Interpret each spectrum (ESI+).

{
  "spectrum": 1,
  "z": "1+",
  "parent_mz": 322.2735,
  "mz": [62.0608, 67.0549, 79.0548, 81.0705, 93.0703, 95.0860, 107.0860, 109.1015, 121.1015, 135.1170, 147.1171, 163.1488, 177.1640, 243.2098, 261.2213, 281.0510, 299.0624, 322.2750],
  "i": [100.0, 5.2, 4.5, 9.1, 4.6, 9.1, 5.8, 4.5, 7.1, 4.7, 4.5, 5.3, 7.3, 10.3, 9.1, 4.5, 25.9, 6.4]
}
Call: N-acylethanolamine; NAE 18:3; C20H35NO2; [M+H]+. Elutes at 16.8 min.
Assigned peaks: 62.0608 C2H8NO+; 67.0549 C5H7+; 79.0548 C6H7+; 81.0705 C6H9+; 93.0703 C7H9+; 95.0860 C7H11+; 107.0860 C8H11+; 109.1015 C8H13+; 121.1015 C9H13+; 135.1170 C10H15+; 147.1171 C11H15+; 163.1488 C12H19+; 177.1640 C13H21+; 261.2213 C18H29O+ loss of C2H7NO; 322.2750 precursor

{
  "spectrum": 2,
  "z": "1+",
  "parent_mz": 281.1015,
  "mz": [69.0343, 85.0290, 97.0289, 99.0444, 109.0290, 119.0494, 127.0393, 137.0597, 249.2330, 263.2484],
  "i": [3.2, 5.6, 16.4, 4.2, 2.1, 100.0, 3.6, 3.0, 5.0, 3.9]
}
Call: Ion formula C14H17O6+; adduct and structure open. (p = 0.95). Elutes at 12.7 min.
Assigned peaks: 85.0290 C4H5O2+; 97.0289 C5H5O2+; 99.0444 C5H7O2+; 119.0494 C8H7O+

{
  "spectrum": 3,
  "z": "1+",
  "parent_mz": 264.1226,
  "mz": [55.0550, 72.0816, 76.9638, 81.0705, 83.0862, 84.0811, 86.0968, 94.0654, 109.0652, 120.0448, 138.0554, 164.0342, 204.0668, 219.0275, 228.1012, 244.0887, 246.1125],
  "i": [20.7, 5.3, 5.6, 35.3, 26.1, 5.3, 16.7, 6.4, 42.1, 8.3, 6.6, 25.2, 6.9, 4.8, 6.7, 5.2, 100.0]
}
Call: C14H18NO4+; most likely C14H17NO4 as [M+H]+. No structure assigned. Class: Benzene and substituted derivatives. (p = 0.96). Elutes at 7.5 min.
Assigned peaks: 55.0550 C4H7+; 72.0816 C4H10N+; 81.0705 C6H9+; 83.0862 C6H11+; 84.0811 C5H10N+; 86.0968 C5H12N+; 94.0654 C6H8N+; 109.0652 C7H9O+; 120.0448 C7H6NO+; 138.0554 C7H8NO2+; 164.0342 C8H6NO3+; 204.0668 C11H10NO3+ loss of C3H8O; 246.1125 C14H16NO3+ loss of H2O

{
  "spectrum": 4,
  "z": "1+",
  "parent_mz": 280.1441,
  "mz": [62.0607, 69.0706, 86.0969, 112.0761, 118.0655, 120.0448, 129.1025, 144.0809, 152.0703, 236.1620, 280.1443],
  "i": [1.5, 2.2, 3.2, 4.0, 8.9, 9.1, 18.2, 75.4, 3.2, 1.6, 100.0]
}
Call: C17H18N3O+; most likely C17H17N3O as [M+H]+. No structure assigned. Class: Indoles and derivatives. (p = 0.87). Elutes at 7.8 min.
Assigned peaks: 86.0969 C5H12N+; 112.0761 C6H10NO+; 118.0655 C8H8N+; 120.0448 C7H6NO+; 144.0809 C10H10N+; 280.1443 precursor
Possible structures for C17H17N3O [M+H]+ (probability): 4-amino-N-[2-(1H-indol-3-yl)ethyl]benzamide, Nc1ccc(C(=O)NCCc2c[nH]c3ccccc23)cc1, p=0.27; 3-amino-N-[2-(1H-indol-3-yl)ethyl]benzamide, Nc1cccc(C(=O)NCCc2c[nH]c3ccccc23)c1, p=0.12; 2-amino-N-[2-(1H-indol-3-yl)ethyl]benzamide, Nc1ccccc1C(=O)NCCc1c[nH]c2ccccc12, p=0.08; O=C(NCCc1c[nH]c2ccccc12)Nc1ccccc1, p=0.06; N-[2-(1H-indol-3-yl)ethyl]-2-pyridin-4-ylacetamide, O=C(Cc1ccncc1)NCCc1c[nH]c2ccccc12, p=0.05; not listed, p=0.42

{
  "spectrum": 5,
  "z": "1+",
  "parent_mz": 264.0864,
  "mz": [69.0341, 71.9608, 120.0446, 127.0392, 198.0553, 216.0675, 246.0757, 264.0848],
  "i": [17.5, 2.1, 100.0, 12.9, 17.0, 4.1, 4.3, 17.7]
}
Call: Best ion formula, uncertain: C13H14NO5+. (p = 0.86). Elutes at 10.7 min.
Assigned peaks: 69.0341 C4H5O+; 120.0446 C7H6NO+; 127.0392 C6H7O3+; 198.0553 C12H8NO2+ loss of CH6O3; 246.0757 C13H12NO4+ loss of H2O; 264.0848 precursor

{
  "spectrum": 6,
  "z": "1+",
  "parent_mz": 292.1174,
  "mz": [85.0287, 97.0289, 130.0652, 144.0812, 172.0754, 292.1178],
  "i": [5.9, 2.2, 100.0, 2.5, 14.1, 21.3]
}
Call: Ion formula C15H18NO5+; adduct and structure open. (p = 0.98). Elutes at 10.6 min.
Assigned peaks: 85.0287 C4H5O2+; 130.0652 C9H8N+; 172.0754 C11H10NO+; 292.1178 precursor

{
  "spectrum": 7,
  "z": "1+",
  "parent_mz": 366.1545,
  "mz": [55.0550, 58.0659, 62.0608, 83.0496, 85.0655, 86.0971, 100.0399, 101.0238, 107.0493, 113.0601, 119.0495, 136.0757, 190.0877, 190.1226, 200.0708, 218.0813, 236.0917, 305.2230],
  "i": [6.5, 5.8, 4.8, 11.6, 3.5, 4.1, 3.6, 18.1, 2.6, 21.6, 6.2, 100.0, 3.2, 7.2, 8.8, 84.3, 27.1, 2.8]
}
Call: Ion formula C18H24NO7+; adduct and structure open. (p = 0.97). Elutes at 10.0 min.
Assigned peaks: 55.0550 C4H7+; 58.0659 C3H8N+; 62.0608 C2H8NO+; 83.0496 C5H7O+; 86.0971 C5H12N+; 101.0238 C4H5O3+; 113.0601 C6H9O2+; 119.0495 C8H7O+; 136.0757 C8H10NO+; 190.1226 C12H16NO+; 200.0708 C12H10NO2+; 218.0813 C12H12NO3+; 236.0917 C12H14NO4+

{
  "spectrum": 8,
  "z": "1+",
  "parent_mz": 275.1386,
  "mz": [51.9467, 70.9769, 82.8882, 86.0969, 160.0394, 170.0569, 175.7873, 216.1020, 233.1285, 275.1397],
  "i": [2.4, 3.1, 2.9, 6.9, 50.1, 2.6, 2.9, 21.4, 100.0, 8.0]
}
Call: Best ion formula, uncertain: C15H19N2O3+. (p = 0.68). Elutes at 9.2 min.
Assigned peaks: 86.0969 C5H12N+; 160.0394 C9H6NO2+; 216.1020 C13H14NO2+ loss of C2H5NO; 233.1285 C13H17N2O2+ loss of C2H2O; 275.1397 precursor

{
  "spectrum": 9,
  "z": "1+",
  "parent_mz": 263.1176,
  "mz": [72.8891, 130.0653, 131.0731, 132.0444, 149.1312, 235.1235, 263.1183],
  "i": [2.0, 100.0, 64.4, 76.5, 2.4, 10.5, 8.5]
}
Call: C17H15N2O+; most likely C17H14N2O as [M+H]+. No structure assigned. Class: Indoles and derivatives. (p = 0.90). Elutes at 11.3 min.
Assigned peaks: 130.0653 C9H8N+; 131.0731 C9H9N+•; 132.0444 C8H6NO+; 235.1235 C16H15N2+ loss of CO; 263.1183 precursor
Possible structures for C17H14N2O [M+H]+ (probability): 3-(1-methylindol-3-yl)-1,3-dihydroindol-2-one, Cn1cc(C2C(=O)Nc3ccccc32)c2ccccc21, p=0.17; Cc1[nH]c2ccccc2c1C1C(=O)Nc2ccccc21 (in silico), p=0.15; not listed, p=0.68

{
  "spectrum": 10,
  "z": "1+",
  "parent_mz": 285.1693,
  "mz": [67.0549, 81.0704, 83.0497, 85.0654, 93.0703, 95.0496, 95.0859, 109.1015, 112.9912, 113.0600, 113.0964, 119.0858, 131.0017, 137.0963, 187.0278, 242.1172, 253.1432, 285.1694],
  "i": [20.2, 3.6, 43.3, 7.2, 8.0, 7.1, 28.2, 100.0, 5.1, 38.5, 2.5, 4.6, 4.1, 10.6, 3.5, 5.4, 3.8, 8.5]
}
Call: Ion formula C15H25O5+; adduct and structure open. (p = 0.94). Elutes at 8.4 min.
Assigned peaks: 67.0549 C5H7+; 83.0497 C5H7O+; 85.0654 C5H9O+; 93.0703 C7H9+; 95.0496 C6H7O+; 95.0859 C7H11+; 109.1015 C8H13+; 113.0600 C6H9O2+; 119.0858 C9H11+; 137.0963 C9H13O+; 285.1694 precursor

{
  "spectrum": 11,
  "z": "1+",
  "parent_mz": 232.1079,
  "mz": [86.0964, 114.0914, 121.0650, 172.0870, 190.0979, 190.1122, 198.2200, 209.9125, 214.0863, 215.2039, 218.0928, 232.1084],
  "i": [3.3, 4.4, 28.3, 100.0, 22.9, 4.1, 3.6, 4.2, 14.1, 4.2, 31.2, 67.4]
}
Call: C12H14N3O2+; most likely C12H13N3O2 as [M+H]+. No structure assigned. (p = 0.89). Elutes at 9.8 min.
Assigned peaks: 121.0650 C8H9O+; 172.0870 C10H10N3+ loss of C2H4O2; 190.0979 C10H12N3O+ loss of C2H2O; 218.0928 C11H12N3O2+ loss of CH2; 232.1084 precursor

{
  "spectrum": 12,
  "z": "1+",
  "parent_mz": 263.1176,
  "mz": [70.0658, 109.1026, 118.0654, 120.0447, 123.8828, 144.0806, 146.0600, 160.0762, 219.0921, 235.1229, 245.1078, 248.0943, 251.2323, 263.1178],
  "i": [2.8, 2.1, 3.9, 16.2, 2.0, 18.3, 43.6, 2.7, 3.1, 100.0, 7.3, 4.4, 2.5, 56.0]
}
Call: C17H15N2O+; most likely C17H14N2O as [M+H]+. No structure assigned. (p = 0.74). Elutes at 9.4 min.
Assigned peaks: 120.0447 C7H6NO+; 144.0806 C10H10N+; 146.0600 C9H8NO+; 235.1229 C16H15N2+ loss of CO; 245.1078 C17H13N2+ loss of H2O; 263.1178 precursor
Possible structures for C17H14N2O [M+H]+ (probability): Metagenebiindole A, CC1(c2c[nH]c3ccccc23)Nc2ccccc2C1=O, p=0.17; not listed, p=0.83

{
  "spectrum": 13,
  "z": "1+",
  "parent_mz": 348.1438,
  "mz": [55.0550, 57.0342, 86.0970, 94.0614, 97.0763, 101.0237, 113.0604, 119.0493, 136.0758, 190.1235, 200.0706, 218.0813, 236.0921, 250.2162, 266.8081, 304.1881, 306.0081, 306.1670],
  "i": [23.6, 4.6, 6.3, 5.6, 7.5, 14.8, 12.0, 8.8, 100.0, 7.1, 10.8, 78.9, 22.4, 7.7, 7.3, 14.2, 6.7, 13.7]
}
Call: Best ion formula, uncertain: C18H22NO6+. (p = 0.87). Elutes at 9.4 min.
Assigned peaks: 55.0550 C4H7+; 57.0342 C3H5O+; 86.0970 C5H12N+; 101.0237 C4H5O3+; 113.0604 C6H9O2+; 119.0493 C8H7O+; 136.0758 C8H10NO+; 190.1235 C12H16NO+; 200.0706 C12H10NO2+; 218.0813 C12H12NO3+; 236.0921 C12H14NO4+

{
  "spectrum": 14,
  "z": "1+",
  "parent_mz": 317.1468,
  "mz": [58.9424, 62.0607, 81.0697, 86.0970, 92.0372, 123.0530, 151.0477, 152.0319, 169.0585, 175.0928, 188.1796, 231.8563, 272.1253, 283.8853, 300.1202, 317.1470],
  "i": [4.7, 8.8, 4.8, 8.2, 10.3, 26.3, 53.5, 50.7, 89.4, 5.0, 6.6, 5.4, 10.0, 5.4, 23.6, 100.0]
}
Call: C15H22N2NaO4+; most likely C15H22N2O4 as [M+Na]+. No structure assigned. Class: Carboxylic acids and derivatives. (p = 0.97). Elutes at 10.0 min.
Assigned peaks: 62.0607 C2H8NO+; 81.0697 C6H9+; 86.0970 C5H12N+; 92.0372 C5H4N2+•; 123.0530 C4H8N2NaO+; 151.0477 C5H8N2NaO2+; 152.0319 C5H7NNaO3+; 169.0585 C5H10N2NaO3+; 272.1253 C14H19NNaO3+ loss of CH3NO; 300.1202 C15H19NNaO4+ loss of NH3; 317.1470 precursor

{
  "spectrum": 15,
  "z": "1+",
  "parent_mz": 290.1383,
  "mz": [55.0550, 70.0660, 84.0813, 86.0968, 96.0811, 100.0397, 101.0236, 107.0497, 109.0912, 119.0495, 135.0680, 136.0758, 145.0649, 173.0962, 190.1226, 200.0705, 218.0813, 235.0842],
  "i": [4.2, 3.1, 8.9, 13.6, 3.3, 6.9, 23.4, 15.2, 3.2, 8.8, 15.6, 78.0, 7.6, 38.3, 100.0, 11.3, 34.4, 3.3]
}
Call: Ion formula C16H20NO4+; adduct and structure open. (p = 0.97). Elutes at 7.3 min.
Assigned peaks: 55.0550 C4H7+; 84.0813 C5H10N+; 86.0968 C5H12N+; 100.0397 C4H6NO2+; 101.0236 C4H5O3+; 107.0497 C7H7O+; 119.0495 C8H7O+; 135.0680 C8H9NO+•; 136.0758 C8H10NO+; 145.0649 C10H9O+; 173.0962 C12H13O+; 190.1226 C12H16NO+; 200.0705 C12H10NO2+ loss of C4H10O2; 218.0813 C12H12NO3+ loss of C4H8O

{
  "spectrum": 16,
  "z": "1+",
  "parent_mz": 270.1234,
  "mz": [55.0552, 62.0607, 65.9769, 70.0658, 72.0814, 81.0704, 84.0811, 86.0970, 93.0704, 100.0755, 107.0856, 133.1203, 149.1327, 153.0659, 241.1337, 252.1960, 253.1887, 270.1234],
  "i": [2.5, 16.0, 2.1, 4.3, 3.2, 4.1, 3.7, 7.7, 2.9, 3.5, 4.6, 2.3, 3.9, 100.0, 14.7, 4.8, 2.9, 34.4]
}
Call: Ion C15H16N3O2+; neutral C15H15N3O2, RDBE 10; structure open. Elutes at 7.3 min.
Assigned peaks: 62.0607 C2H8NO+; 70.0658 C4H8N+; 81.0704 C6H9+; 107.0856 C8H11+; 153.0659 C7H9N2O2+; 270.1234 precursor

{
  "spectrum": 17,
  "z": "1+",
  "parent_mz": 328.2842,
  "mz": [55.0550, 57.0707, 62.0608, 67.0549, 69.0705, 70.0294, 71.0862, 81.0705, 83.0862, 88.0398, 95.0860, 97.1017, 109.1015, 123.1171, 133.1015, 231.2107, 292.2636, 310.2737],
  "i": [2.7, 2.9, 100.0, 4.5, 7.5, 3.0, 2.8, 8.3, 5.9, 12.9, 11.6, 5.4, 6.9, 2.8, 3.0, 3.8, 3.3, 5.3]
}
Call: Ion formula C19H38NO3+; adduct and structure open. Class: Organonitrogen compounds. (p = 1.00). Elutes at 16.2 min.
Assigned peaks: 62.0608 C2H8NO+; 67.0549 C5H7+; 69.0705 C5H9+; 81.0705 C6H9+; 83.0862 C6H11+; 88.0398 C3H6NO2+; 95.0860 C7H11+; 97.1017 C7H13+; 109.1015 C8H13+; 310.2737 C19H36NO2+ loss of H2O

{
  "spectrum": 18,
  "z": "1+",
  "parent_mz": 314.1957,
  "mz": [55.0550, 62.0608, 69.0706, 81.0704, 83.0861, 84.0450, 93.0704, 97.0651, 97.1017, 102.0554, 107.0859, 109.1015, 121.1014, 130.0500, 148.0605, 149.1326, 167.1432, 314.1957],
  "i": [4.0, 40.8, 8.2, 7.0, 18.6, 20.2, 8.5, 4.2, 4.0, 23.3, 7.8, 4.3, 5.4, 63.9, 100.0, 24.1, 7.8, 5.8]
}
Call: Ion formula C16H28NO5+; adduct and structure open. Class: Carboxylic acids and derivatives. (p = 0.99). Elutes at 12.3 min.
Assigned peaks: 55.0550 C4H7+; 62.0608 C2H8NO+; 69.0706 C5H9+; 81.0704 C6H9+; 83.0861 C6H11+; 84.0450 C4H6NO+; 93.0704 C7H9+; 97.0651 C6H9O+; 97.1017 C7H13+; 102.0554 C4H8NO2+; 107.0859 C8H11+; 109.1015 C8H13+; 121.1014 C9H13+; 130.0500 C5H8NO3+; 148.0605 C5H10NO4+; 149.1326 C11H17+; 167.1432 C11H19O+; 314.1957 precursor

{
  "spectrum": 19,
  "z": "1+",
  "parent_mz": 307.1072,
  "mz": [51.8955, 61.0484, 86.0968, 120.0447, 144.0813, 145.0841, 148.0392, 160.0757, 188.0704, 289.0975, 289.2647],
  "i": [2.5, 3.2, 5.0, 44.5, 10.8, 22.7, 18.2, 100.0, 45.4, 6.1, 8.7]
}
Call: Ion formula C18H15N2O3+; adduct and structure open. (p = 0.98). Elutes at 11.0 min.
Assigned peaks: 120.0447 C7H6NO+; 144.0813 C10H10N+; 148.0392 C8H6NO2+; 160.0757 C10H10NO+; 188.0704 C11H10NO2+; 289.0975 C18H13N2O2+ loss of H2O

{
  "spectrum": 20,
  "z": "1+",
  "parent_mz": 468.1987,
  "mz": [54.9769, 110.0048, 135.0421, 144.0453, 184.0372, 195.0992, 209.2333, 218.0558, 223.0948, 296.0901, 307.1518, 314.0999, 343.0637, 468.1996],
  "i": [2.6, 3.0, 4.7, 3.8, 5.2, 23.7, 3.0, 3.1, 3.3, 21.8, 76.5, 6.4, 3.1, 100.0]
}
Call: C24H31NNaO7+; most likely C24H31NO7 as [M+Na]+. No structure assigned. Class: Indoles and derivatives. (p = 0.97). Elutes at 12.2 min.
Assigned peaks: 135.0421 C6H8NaO2+; 144.0453 C9H6NO+; 184.0372 C9H7NNaO2+; 195.0992 C9H16NaO3+; 223.0948 C10H16NaO4+; 296.0901 C15H15NNaO4+; 307.1518 C15H24NaO5+; 314.0999 C15H17NNaO5+; 468.1996 precursor
Possible structures for C24H31NO7 [M+Na]+ (probability): icas#3, CC(CCCCC=CC(=O)O)OC1OC(C)C(OC(=O)c2c[nH]c3ccccc23)CC1O, p=0.34; icos#3, CC1OC(OCCCCCCC=CC(=O)O)C(O)CC1OC(=O)c1c[nH]c2ccccc12, p=0.14; not listed, p=0.52

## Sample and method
Sample origin: Caenorhabditis elegans
Mass spectrometer: Q Exactive HF
Material: spent medium (exo-metabolome)
Method: MS2 acquisition: inc1
Genotype: wild type (N2)
Data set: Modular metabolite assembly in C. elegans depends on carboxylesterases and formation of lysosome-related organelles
